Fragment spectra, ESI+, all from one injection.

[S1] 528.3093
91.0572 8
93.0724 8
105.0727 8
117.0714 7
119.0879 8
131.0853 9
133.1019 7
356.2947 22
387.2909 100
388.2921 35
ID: Level 3: LPE 22:5 | C27H46NO7P | [M+H]+. It comes off at 6.6 min.
Peaks:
117.0714 C9H9+
133.1019 C10H13+
387.2909 C25H39O3+

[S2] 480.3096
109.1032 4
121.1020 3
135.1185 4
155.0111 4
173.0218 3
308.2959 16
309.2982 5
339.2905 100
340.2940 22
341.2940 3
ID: [M+H]+ of LPE 18:1, C23H46NO7P (rule-based lipid annotation). The chain is known only by its carbons and double bonds. It comes off at 6.6 min.
Peaks:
155.0111 C3H8O5P+
308.2959 C20H38NO+
339.2905 C21H39O3+

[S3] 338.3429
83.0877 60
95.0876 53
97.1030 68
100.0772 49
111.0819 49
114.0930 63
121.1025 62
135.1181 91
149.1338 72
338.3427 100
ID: The ion is C22H44NO+. Class: Fatty Acyls. Estimated probability 1.00. It comes off at 9.2 min.
Peaks:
97.1030 C7H13+
100.0772 C5H10NO+
111.0819 C7H11O+
114.0930 C6H12NO+
121.1025 C9H13+
135.1181 C10H15+
149.1338 C11H17+
338.3427 C22H44NO+ precursor

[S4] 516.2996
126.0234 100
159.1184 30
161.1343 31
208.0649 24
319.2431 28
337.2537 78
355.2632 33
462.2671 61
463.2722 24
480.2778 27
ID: C26H46NO7S+; most likely C26H45NO7S as [M+H]+. No structure assigned. Estimated probability 0.99. It comes off at 4.0 min.
Possible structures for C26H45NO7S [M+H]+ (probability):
taurohyocholic acid, CC(CCC(=O)NCCS(=O)(=O)O)C1CCC2C3C(O)C(O)C4CC(O)CCC4(C)C3CCC12C: 0.30
CC(CCC(=O)NCCS(=O)(=O)O)C1CCC2C3(O)CCC4CC(O)CCC4(C)C3CC(O)C12C: 0.05
CC(CCC(=O)NCCS(=O)(=O)O)C1CCC2C3CC(O)C4CC(O)CCC4(C)C3CC(O)C12C: 0.03
something else: 0.62
Peaks:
126.0234 C2H8NO3S+
159.1184 C12H15+
161.1343 C12H17+
208.0649 C7H14NO4S+
319.2431 C24H31+
337.2537 C24H33O+
355.2632 C24H35O2+

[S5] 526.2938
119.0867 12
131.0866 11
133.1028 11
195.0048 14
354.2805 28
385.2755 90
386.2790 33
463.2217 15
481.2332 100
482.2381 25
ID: Fragments are those of a lysophosphatidylethanolamine. Mass fits LPE 22:6, C27H44NO7P, as [M+H]+. It comes off at 6.3 min.
Peaks:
119.0867 C9H11+
131.0866 C10H11+
133.1028 C10H13+
385.2755 C25H37O3+

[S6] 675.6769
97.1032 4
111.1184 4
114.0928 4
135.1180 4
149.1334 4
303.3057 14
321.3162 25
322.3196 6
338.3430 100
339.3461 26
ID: The ion is C44H87N2O2+. Class: Fatty Acyls. Estimated probability 1.00. It comes off at 9.2 min.
Peaks:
135.1180 C10H15+
149.1334 C11H17+
303.3057 C22H39+
321.3162 C22H41O+
338.3430 C22H44NO+

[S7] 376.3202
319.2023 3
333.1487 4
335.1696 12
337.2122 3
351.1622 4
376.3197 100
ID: Unknown. It comes off at 8.1 min.

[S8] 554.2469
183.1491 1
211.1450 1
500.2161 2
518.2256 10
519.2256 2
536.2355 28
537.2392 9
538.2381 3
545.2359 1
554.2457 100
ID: No annotation. It comes off at 4.0 min.

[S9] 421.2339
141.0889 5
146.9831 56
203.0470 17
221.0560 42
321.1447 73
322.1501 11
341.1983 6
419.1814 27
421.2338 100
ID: C18H39NaO7P+; most likely C18H39O7P as [M+Na]+. No structure assigned. Class: Organic phosphoric acids and derivatives. Estimated probability 0.98. It comes off at 6.8 min.
Possible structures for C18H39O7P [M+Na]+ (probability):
Tri(butoxyethyl)phosphate, CCCCOCCOP(=O)(OCCOCCCC)OCCOCCCC: 0.17
something else: 0.83
Peaks:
141.0889 C6H14NaO2+
146.9831 C2H5NaO4P+
221.0560 C6H15NaO5P+
321.1447 C12H27NaO6P+
421.2338 C18H39NaO7P+ precursor

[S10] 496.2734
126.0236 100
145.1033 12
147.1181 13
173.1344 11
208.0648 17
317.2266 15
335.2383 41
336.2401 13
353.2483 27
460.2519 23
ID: The ion is C26H42NO6S+. Class: Steroids and steroid derivatives. Estimated probability 1.00. It comes off at 4.2 min.
Peaks:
126.0236 C2H8NO3S+
145.1033 C11H13+
147.1181 C11H15+
173.1344 C13H17+
208.0648 C7H14NO4S+
317.2266 C24H29+
335.2383 C24H31O+
353.2483 C24H33O2+
460.2519 C26H38NO4S+ (2 H2O lost)

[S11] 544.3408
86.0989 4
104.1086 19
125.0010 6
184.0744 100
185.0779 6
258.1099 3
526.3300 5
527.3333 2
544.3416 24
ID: [M+H]+ of LPC 20:4, C28H50NO7P (rule-based lipid annotation). The chain is known only by its carbons and double bonds. It comes off at 6.3 min.
Peaks:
104.1086 C5H14NO+
125.0010 C2H6O4P+
184.0744 C5H15NO4P+
526.3300 C28H49NO6P+ (H2O lost)
544.3416 C28H51NO7P+ precursor

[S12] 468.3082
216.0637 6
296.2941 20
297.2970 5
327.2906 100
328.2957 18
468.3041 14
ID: LPE 17:0, C22H46NO7P, [M+H]+; lysophosphatidylethanolamine by its class-specific fragments. The spectrum gives chain length, not branching or attachment site. It comes off at 6.7 min.
Peaks:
216.0637 C5H15NO6P+
327.2906 C20H39O3+

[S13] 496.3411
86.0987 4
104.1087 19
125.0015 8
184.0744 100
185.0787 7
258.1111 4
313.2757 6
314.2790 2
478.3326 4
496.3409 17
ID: lysophosphatidylcholine; LPC 16:0; C24H50NO7P; [M+H]+. The spectrum gives chain length, not branching or attachment site. It comes off at 6.5 min.
Peaks:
104.1087 C5H14NO+
125.0015 C2H6O4P+
184.0744 C5H15NO4P+
313.2757 C19H37O3+
496.3409 C24H51NO7P+ precursor

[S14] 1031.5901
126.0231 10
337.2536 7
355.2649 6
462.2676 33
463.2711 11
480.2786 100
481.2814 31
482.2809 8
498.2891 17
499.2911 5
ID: The ion is C52H91N2O14S2+. Class: Steroids and steroid derivatives. Estimated probability 1.00. It comes off at 4.0 min.
Possible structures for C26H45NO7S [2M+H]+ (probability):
taurohyocholic acid, CC(CCC(=O)NCCS(=O)(=O)O)C1CCC2C3C(O)C(O)C4CC(O)CCC4(C)C3CCC12C: 0.30
something else: 0.70
Peaks:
126.0231 C2H8NO3S+
355.2649 C24H35O2+

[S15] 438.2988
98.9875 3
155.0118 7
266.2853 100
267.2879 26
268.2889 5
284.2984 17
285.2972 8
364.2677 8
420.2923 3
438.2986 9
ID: [M+H]+ of C21H44NO6P. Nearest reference: LPE O-16:1; the fit is partial. Belongs to ether lysophosphatidylethanolamine. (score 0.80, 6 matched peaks). It comes off at 6.6 min.
Peaks:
155.0118 C3H8O5P+
266.2853 C18H36N+
284.2984 C18H38NO+
438.2986 C21H45NO6P+ precursor

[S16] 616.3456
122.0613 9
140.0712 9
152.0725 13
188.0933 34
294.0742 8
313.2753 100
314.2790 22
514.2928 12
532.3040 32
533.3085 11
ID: C27H55NO12P+; most likely C27H54NO12P as [M+H]+. No structure assigned. Class: Glycerophospholipids. Estimated probability 0.92. It comes off at 6.3 min.
Possible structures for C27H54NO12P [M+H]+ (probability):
CCCCCCCCCCCCCCCC(=O)OCC(O)COP(=O)(O)OCCNCC1(O)OCC(O)C(O)C1O: 0.41
CCCCCCCCCCCCCCCC(=O)OC(CO)COP(=O)(O)OCCNCC1(O)OCC(O)C(O)C1O: 0.13
something else: 0.46
Peaks:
122.0613 C7H8NO+
140.0712 C7H10NO2+
152.0725 C8H10NO2+
188.0933 C8H14NO4+
294.0742 C10H17NO7P+
313.2753 C19H37O3+

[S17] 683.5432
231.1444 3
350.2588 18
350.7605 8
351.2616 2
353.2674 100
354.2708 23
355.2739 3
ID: The ion is C38H76NaO8+. Estimated probability 0.99. It comes off at 7.9 min.
Peaks:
353.2674 C19H38NaO4+

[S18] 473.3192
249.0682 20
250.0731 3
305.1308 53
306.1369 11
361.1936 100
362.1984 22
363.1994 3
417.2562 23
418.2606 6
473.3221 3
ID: C29H46O3P+; most likely C29H45O3P as [M+H]+. No structure assigned. Class: Benzene and substituted derivatives. Estimated probability 0.94. It comes off at 9.3 min.
Possible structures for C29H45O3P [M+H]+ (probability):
CC(C)(C)c1ccc(OP(C)(=O)Oc2ccc(C(C)(C)C)cc2C(C)(C)C)c(C(C)(C)C)c1: 0.25
bis(2,4-ditert-butylphenyl) methyl phosphite, COP(Oc1ccc(C(C)(C)C)cc1C(C)(C)C)Oc1ccc(C(C)(C)C)cc1C(C)(C)C: 0.14
Cc1cc(C(C)(C)C)c(OP(O)Oc2ccc(C(C)(C)C)cc2C(C)(C)C)c(C(C)(C)C)c1: 0.11
something else: 0.50
Peaks:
249.0682 C13H14O3P+
305.1308 C17H22O3P+
361.1936 C21H30O3P+
417.2562 C25H38O3P+ (C4H8 lost)
473.3221 C29H46O3P+ precursor

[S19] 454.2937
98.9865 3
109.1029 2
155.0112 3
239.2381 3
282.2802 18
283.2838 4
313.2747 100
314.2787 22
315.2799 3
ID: Level 3: LPE 16:0 | C21H44NO7P | [M+H]+. It comes off at 6.4 min.
Peaks:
282.2802 C18H36NO+
313.2747 C19H37O3+

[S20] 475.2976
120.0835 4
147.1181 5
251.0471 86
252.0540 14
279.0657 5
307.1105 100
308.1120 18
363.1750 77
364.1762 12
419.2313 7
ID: C28H44O4P+; most likely C28H43O4P as [M+H]+. No structure assigned. Estimated probability 0.90. It comes off at 8.0 min.
Possible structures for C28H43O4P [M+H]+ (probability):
bis(2,4-ditert-butylphenyl) hydrogen phosphate, CC(C)(C)c1ccc(OP(=O)(O)Oc2ccc(C(C)(C)C)cc2C(C)(C)C)c(C(C)(C)C)c1: 0.30
bis(2,6-ditert-butylphenyl) hydrogen phosphate, CC(C)(C)c1cccc(C(C)(C)C)c1OP(=O)(O)Oc1c(C(C)(C)C)cccc1C(C)(C)C: 0.07
CC(C)(C)CC(C)(C)c1ccc(OP(=O)(O)Oc2ccc(C(C)(C)CC(C)(C)C)cc2)cc1: 0.04
bis(3,5-ditert-butylphenyl) hydrogen phosphate, CC(C)(C)c1cc(OP(=O)(O)Oc2cc(C(C)(C)C)cc(C(C)(C)C)c2)cc(C(C)(C)C)c1: 0.03
something else: 0.56
Peaks:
147.1181 C11H15+
251.0471 C12H12O4P+
307.1105 C16H20O4P+
363.1750 C20H28O4P+

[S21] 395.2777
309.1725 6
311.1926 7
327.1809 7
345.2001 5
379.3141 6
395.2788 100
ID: No confident match or formula. It comes off at 6.8 min.

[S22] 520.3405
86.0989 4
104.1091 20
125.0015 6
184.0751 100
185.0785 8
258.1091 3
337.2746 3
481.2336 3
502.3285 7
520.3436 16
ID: Fragments are those of a lysophosphatidylcholine. Mass fits LPC 18:2, C26H50NO7P, as [M+H]+. It comes off at 6.3 min.
Peaks:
125.0015 C2H6O4P+
184.0751 C5H15NO4P+
520.3436 C26H51NO7P+ precursor

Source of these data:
Organism or sample type: Mus musculus
Instrument: impact
Study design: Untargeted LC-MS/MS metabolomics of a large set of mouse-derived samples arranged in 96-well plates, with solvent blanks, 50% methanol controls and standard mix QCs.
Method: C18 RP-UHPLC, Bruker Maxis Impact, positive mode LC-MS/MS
